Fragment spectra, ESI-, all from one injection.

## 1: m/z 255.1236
59.0134;53% [C2H3O2-] | 87.0085;100% [C3H3O3-] | 173.0453;78% [C7H9O5- (loss of C6H10)] | 203.2318;52% | 255.1251;63% [C13H19O5- (precursor)]
Annotation?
The ion is C13H19O5-. Confidence 0.95. Retention 80 s. CE 30.

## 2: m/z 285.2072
59.0139;92% [C2H3O2-] | 87.0090;49% [C3H3O3-] | 285.2082;100% [C16H29O4- (precursor)]
What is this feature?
The ion is C16H29O4-. Confidence 0.99. Retention 78 s. CE 30.

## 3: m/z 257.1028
57.0347;37% [C3H5O-] | 59.0141;32% [C2H3O2-] | 73.0298;35% [C3H5O2-] | 76.9910;35% | 87.0092;92% [C3H3O3-] | 87.0452;37% [C4H7O2-] | 137.0606;37% [C8H9O2-] | 153.0919;43% [C9H13O2-] | 257.1042;100% [C12H17O6- (precursor)]
Which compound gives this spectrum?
The ion is C12H17O6-. Confidence 0.99. Retention 70 s. CE 30.

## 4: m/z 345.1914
57.0346;14% [C3H5O-] | 59.0138;100% [C2H3O2-] | 87.0087;53% [C3H3O3-] | 113.0608;19% [C6H9O2-]
Which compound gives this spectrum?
The ion is C17H29O7-. Confidence 0.98. Retention 72 s. CE 30.

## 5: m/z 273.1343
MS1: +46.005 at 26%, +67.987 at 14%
57.0345;29% [C3H5O-] | 59.0139;85% [C2H3O2-] | 66.0589;13% | 73.0295;19% [C3H5O2-] | 87.0086;40% [C3H3O3-] | 97.0666;14% [C6H9O-] | 143.0711;18% [C7H11O3-] | 150.8050;14% | 169.0879;29% [C9H13O3-] | 213.0757;66% | 273.1353;100% [C13H21O6- (precursor)]
What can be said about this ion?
The ion is C13H21O6-. Confidence 1.00. Retention 71 s. CE 30.

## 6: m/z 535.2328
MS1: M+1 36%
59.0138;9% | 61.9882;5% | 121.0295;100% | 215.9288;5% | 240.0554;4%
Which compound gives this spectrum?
No confident match or formula. Retention 75 s. CE 30.

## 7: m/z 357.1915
59.0140;100% [C2H3O2-] | 87.0086;39% [C3H3O3-] | 168.8736;32% | 298.8434;33% | 357.1924;39% [C18H29O7- (precursor)]
Which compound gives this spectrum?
The ion is C18H29O7-. Confidence 0.96. Retention 81 s. CE 30.

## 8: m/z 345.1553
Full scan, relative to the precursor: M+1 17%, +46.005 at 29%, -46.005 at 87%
57.0347;20% [C3H5O-] | 59.0138;100% [C2H3O2-] | 87.0090;32% [C3H3O3-] | 87.0453;21% [C4H7O2-] | 345.1587;40% [C16H25O8- (precursor)]
Annotation?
The ion is C16H25O8-. Confidence 0.99. Retention 79 s. CE 30.

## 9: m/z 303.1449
59.0138;100% [C2H3O2-] | 87.0091;31% [C3H3O3-] | 87.0460;21% [C4H7O2-] | 97.0655;27% [C6H9O-]
Best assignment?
The ion is C14H23O7-. Confidence 0.92. Retention 69 s. CE 30.

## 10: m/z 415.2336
59.0137;100% [C2H3O2-] | 71.9151;18% | 87.0088;26% [C3H3O3-] | 143.0715;28% [C7H11O3-] | 277.0927;18% [C11H17O8-] | 402.8368;19% | 415.2346;20% [C21H35O8- (precursor)]
What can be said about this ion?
The ion is C21H35O8-. Confidence 0.98. Retention 75 s. CE 30.

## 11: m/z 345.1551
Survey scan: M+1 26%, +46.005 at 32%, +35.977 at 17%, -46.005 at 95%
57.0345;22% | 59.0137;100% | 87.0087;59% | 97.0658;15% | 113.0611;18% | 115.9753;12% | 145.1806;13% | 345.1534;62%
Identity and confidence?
No confident match or formula. Retention 73 s. CE 30.

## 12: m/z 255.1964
57.0346;5% [C3H5O-] | 87.0091;7% [C3H3O3-] | 133.9866;4% | 173.0460;5% | 255.1979;100% [C15H27O3- (precursor)]
What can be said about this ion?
The ion is C15H27O3-. Confidence 0.97. Retention 70 s. CE 30.

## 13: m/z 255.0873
60.8919;36% | 87.0084;62% [C3H3O3-] | 149.0975;47% [C10H13O-] | 173.0450;100% [C7H9O5- (loss of C5H6O)] | 255.0906;39%
What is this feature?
The ion is C12H15O6-. Confidence 0.95. Retention 75 s. CE 30.

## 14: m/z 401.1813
59.0139;100% [C2H3O2-] | 87.0091;26% [C3H3O3-] | 92.9048;25% | 99.0456;22% [C5H7O2-] | 113.0610;25% [C6H9O2-] | 310.9316;24% | 372.0731;23%
Annotation?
The ion is C19H29O9-. Confidence 0.98. Retention 78 s. CE 30.

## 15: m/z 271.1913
57.0348;45% [C3H5O-] | 59.0139;76% [C2H3O2-] | 87.0093;75% [C3H3O3-] | 150.1638;28% | 183.1022;72% [C10H15O3- (loss of C5H12O)] | 213.1521;32% | 271.1919;100% [C15H27O4- (precursor)]
Which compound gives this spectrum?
The ion is C15H27O4-. Confidence 0.98. Retention 72 s. CE 30.

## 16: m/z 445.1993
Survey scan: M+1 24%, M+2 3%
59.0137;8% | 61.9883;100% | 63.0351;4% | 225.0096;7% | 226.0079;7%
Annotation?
Not annotated. Retention 81 s. CE 30.

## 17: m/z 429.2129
59.0139;100% [C2H3O2-] | 87.0088;41% [C3H3O3-] | 90.9757;26% | 141.0726;26% | 149.0605;51% [C9H9O2-] | 404.3896;27%
Best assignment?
The ion is C21H33O9-. Confidence 0.93. Retention 77 s. CE 30.

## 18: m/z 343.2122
59.0138;100% [C2H3O2-] | 87.0088;29% [C3H3O3-] | 139.0762;32% [C8H11O2-] | 198.0901;29% [C10H14O4-•]
What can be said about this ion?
The ion is C18H31O6-. Confidence 0.97. Retention 78 s. CE 30.

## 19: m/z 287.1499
59.0138;100% [C2H3O2-] | 91.1162;12% | 129.0916;14% [C7H13O2-]
What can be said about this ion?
The ion is C14H23O6-. Confidence 0.96. Retention 78 s. CE 30.

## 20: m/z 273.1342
59.0138;80% [C2H3O2-] | 66.9207;14% | 87.0091;38% [C3H3O3-] | 99.0448;19% [C5H7O2-] | 170.1140;18% | 213.0767;100% [C10H13O5- (loss of C3H8O)] | 273.1355;64% [C13H21O6- (precursor)]
Annotation?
The ion is C13H21O6-. Confidence 0.99. Retention 78 s. CE 30.

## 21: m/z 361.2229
59.0138;100% [C2H3O2-] | 87.0093;15% [C3H3O3-] | 89.0249;11% [C3H5O3-] | 95.0502;11% [C6H7O-] | 97.0664;15% [C6H9O-] | 127.0769;17% [C7H11O2-] | 155.1077;13% [C9H15O2-] | 301.0213;13%
Annotation?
The ion is C18H33O7-. Confidence 0.98. Retention 69 s. CE 30.

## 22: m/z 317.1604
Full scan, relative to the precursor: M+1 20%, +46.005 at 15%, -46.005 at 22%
57.0345;21% [C3H5O-] | 59.0139;100% [C2H3O2-] | 65.8950;10% | 87.0085;19% [C3H3O3-] | 99.0451;30% [C5H7O2-] | 101.0250;10% [C4H5O3-] | 143.0715;14% [C7H11O3-] | 225.9800;10% | 234.9758;11% | 235.9742;18% | 317.1607;19% [C15H25O7- (precursor)]
Best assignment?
The ion is C15H25O7-. Confidence 0.92. Retention 81 s. CE 30.

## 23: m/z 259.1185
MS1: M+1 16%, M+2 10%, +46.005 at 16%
57.0348;15% [C3H5O-] | 59.0138;44% [C2H3O2-] | 73.0296;18% [C3H5O2-] | 87.0086;89% [C3H3O3-] | 87.0451;11% [C4H7O2-] | 98.0460;12% | 99.0452;15% [C5H7O2-] | 111.0820;14% [C7H11O-] | 259.1195;100% [C12H19O6- (precursor)]
Best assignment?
The ion is C12H19O6-. Confidence 1.00. Retention 73 s. CE 30.

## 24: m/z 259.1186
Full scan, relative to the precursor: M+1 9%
57.0346;16% [C3H5O-] | 59.0138;57% [C2H3O2-] | 73.0294;14% [C3H5O2-] | 87.0086;100% [C3H3O3-] | 95.0501;7% [C6H7O-] | 97.0657;8% [C6H9O-] | 99.0450;22% [C5H7O2-] | 111.0815;12% [C7H11O-] | 113.0608;13% [C6H9O2-] | 127.0398;7% [C6H7O3-] | 143.0713;17% [C7H11O3-] | 153.0919;9% [C9H13O2-] | 215.0927;6% [C10H15O5- (loss of C2H4O)] | 259.1195;99% [C12H19O6- (precursor)]
What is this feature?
The ion is C12H19O6-. Confidence 1.00. Retention 79 s. CE 30.

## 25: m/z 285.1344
59.0140;100% [C2H3O2-] | 87.0088;35% [C3H3O3-] | 285.1356;48% [C14H21O6- (precursor)]
Best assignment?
The ion is C14H21O6-. Confidence 0.98. Retention 77 s. CE 30.

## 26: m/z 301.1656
59.0137;100% [C2H3O2-] | 84.9961;18% | 87.0090;29% [C3H3O3-] | 108.0217;14% [C6H4O2-•] | 127.0768;17% [C7H11O2-] | 227.9693;16% | 284.9940;24% | 301.1661;24% [C15H25O6- (precursor)]
What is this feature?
The ion is C15H25O6-. Confidence 0.99. Retention 70 s. CE 30.

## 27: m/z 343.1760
59.0139;100% [C2H3O2-] | 87.0091;21% [C3H3O3-] | 133.1658;17%
Identity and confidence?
The ion is C17H27O7-. Confidence 0.93. Retention 79 s. CE 30.

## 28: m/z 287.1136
59.0139;100% [C2H3O2-] | 59.0172;15% | 73.0297;15% [C3H5O2-] | 87.0088;17% [C3H3O3-] | 112.8507;14% | 287.1141;26% [C13H19O7- (precursor)]
Identity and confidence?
The ion is C13H19O7-. Confidence 0.97. Retention 81 s. CE 30.

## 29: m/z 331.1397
59.0138;100% [C2H3O2-] | 87.0088;13% [C3H3O3-] | 177.0921;6% [C11H13O2-] | 249.1532;9% | 271.1196;18% [C13H19O6- (loss of C2H4O2)] | 298.6764;7%
Which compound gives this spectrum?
The ion is C15H23O8-. Confidence 0.99. Retention 70 s. CE 30.

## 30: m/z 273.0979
55.0110;15% | 59.0138;100% [C2H3O2-] | 87.0091;56% [C3H3O3-] | 101.0243;21% [C4H5O3-] | 110.8545;16% | 143.0719;21% [C7H11O3-] | 213.0769;99% [C10H13O5- (loss of C2H4O2)] | 273.0976;38% [C12H17O7- (precursor)]
Annotation?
The ion is C12H17O7-. Confidence 0.99. Retention 74 s. CE 30.

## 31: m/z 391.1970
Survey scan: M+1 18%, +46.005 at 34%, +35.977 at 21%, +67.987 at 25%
59.0139;100% [C2H3O2-] | 87.0091;32% [C3H3O3-] | 159.1844;25% | 170.0867;26% | 207.8255;25%
Which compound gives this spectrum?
The ion is C18H31O9-. Confidence 0.90. Retention 78 s. CE 30.

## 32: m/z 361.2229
59.0139;100% [C2H3O2-] | 142.1565;23% | 190.2259;21% | 255.2765;22% | 301.2010;28%
What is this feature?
The ion is C18H33O7-. Confidence 0.99. Retention 77 s. CE 30.

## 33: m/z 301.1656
59.0138;100% [C2H3O2-] | 87.0088;32% [C3H3O3-] | 113.0601;18% [C6H9O2-] | 153.9341;20% | 288.8372;16%
What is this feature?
The ion is C15H25O6-. Confidence 0.98. Retention 79 s. CE 30.

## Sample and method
Source: Caenorhabditis elegans
Mass spectrometer: Thermo Orbitrap ID-X Tribrid
Study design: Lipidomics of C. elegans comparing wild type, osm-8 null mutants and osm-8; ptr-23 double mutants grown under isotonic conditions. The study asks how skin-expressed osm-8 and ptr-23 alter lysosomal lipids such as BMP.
Method: negative mode lipidomics, C18
Medium: NGM plates with OP50, 51 mM NaCl
Genotype: osm-8(dr170) mutant
Time: day 1 adult
Material: whole worms (day 1 adults)
Project: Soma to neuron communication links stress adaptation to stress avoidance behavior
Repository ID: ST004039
